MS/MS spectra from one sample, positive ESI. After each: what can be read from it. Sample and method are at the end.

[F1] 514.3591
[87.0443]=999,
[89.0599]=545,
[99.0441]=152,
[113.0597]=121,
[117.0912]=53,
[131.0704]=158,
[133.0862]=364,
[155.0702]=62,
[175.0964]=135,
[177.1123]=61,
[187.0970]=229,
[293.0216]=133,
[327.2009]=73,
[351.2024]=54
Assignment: Likely formula C24H48O10 ([M+NH4]+, ion C24H52NO10+). Confidence 0.93. Retention time: 551 s.
Annotated peaks: 87.0443: C4H7O2+ | 89.0599: C4H9O2+ | 99.0441: C5H7O2+ | 113.0597: C6H9O2+ | 117.0912: C6H13O2+ | 131.0704: C6H11O3+ | 133.0862: C6H13O3+ | 155.0702: C8H11O3+ | 175.0964: C8H15O4+ | 177.1123: C8H17O4+ | 187.0970: C9H15O4+ | 327.2009: C14H31O8+

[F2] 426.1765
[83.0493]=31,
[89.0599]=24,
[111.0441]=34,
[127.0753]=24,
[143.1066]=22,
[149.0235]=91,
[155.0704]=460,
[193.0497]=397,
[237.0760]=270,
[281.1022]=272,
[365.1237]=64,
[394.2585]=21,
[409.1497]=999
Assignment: Likely formula C20H24O9 ([M+NH4]+, ion C20H28NO9+). Confidence 0.94. Retention time: 535 s.
Annotated peaks: 149.0235: C8H5O3+ | 155.0704: C8H11O3+ | 193.0497: C10H9O4+ | 237.0760: C12H13O5+ | 281.1022: C14H17O6+ | 365.1237: C18H21O8+ (loss of C2H7NO) | 409.1497: C20H25O9+ (loss of NH3)
Structure candidates for C20H24O9 [M+NH4]+, most likely first: O=C1CCCCC(=O)OCCOC(=O)c2cccc(c2)C(=O)OCCOCCO1, p=0.10 | O=C1CCCCC(=O)OCCOC(=O)c2ccccc2C(=O)OCCOCCO1, p=0.05 | other, p=0.85

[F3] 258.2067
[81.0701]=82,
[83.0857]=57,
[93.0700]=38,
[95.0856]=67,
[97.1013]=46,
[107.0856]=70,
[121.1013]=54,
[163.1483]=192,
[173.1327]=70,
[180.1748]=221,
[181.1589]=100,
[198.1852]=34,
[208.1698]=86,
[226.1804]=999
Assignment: The ion is C14H28NO3+. Likely class: Fatty Acyls. Confidence 1.00. Retention time: 557 s.
Annotated peaks: 81.0701: C6H9+ | 83.0857: C6H11+ | 95.0856: C7H11+ | 97.1013: C7H13+ | 107.0856: C8H11+ | 121.1013: C9H13+ | 163.1483: C12H19+ (loss of C2H9NO3) | 173.1327: C13H17+ (loss of CH11NO3) | 180.1748: C12H22N+ (loss of C2H6O3) | 181.1589: C12H21O+ (loss of C2H7NO2) | 208.1698: C13H22NO+ (loss of CH6O2) | 226.1804: C13H24NO2+ (loss of CH4O)

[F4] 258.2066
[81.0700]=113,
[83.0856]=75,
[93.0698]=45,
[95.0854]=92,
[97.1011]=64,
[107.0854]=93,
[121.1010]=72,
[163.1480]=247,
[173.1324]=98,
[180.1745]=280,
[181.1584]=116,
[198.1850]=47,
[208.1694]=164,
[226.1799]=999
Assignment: The ion is C14H28NO3+. Confidence 1.00. Retention time: 551 s.
Annotated peaks: 81.0700: C6H9+ | 83.0856: C6H11+ | 93.0698: C7H9+ | 95.0854: C7H11+ | 97.1011: C7H13+ | 107.0854: C8H11+ | 121.1010: C9H13+ | 163.1480: C12H19+ (loss of C2H9NO3) | 173.1324: C13H17+ (loss of CH11NO3) | 180.1745: C12H22N+ (loss of C2H6O3) | 181.1584: C12H21O+ (loss of C2H7NO2) | 198.1850: C12H24NO+ (loss of C2H4O2) | 208.1694: C13H22NO+ (loss of CH6O2) | 226.1799: C13H24NO2+ (loss of CH4O)

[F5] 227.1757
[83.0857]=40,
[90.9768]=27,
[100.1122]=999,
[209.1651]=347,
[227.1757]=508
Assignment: The ion is C12H23N2O2+. Confidence 1.00. Retention time: 546 s.
Annotated peaks: 100.1122: C6H14N+ | 209.1651: C12H21N2O+ (loss of H2O) | 227.1757: precursor

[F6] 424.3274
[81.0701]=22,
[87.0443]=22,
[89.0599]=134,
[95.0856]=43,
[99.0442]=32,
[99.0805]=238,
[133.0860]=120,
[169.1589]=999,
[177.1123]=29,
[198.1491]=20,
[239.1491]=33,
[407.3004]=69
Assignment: Likely formula C21H42O7 ([M+NH4]+, ion C21H46NO7+). Likely class: Organooxygen compounds. Confidence 0.96. Retention time: 539 s.
Annotated peaks: 89.0599: C4H9O2+ | 95.0856: C7H11+ | 99.0805: C6H11O+ | 133.0860: C6H13O3+ | 169.1589: C11H21O+ | 407.3004: C21H43O7+ (loss of NH3)

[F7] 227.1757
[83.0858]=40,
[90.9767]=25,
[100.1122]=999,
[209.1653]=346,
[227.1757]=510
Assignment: The ion is C12H23N2O2+. Confidence 1.00. Retention time: 540 s.
Annotated peaks: 100.1122: C6H14N+ | 209.1653: C12H21N2O+ (loss of H2O) | 227.1757: precursor

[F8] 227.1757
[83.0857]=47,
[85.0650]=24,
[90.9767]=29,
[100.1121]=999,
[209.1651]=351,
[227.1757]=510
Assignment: The ion is C12H23N2O2+. Confidence 1.00. Retention time: 534 s.
Annotated peaks: 83.0857: C6H11+ | 100.1121: C6H14N+ | 209.1651: C12H21N2O+ (loss of H2O) | 227.1757: precursor

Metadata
Source given for the study: environmental samples
Mass spectrometer: Q Exactive
Material: reef water dissolved organic matter
Setting: coral reef
Title: Moorea2021 Diel PearlJam Recharge
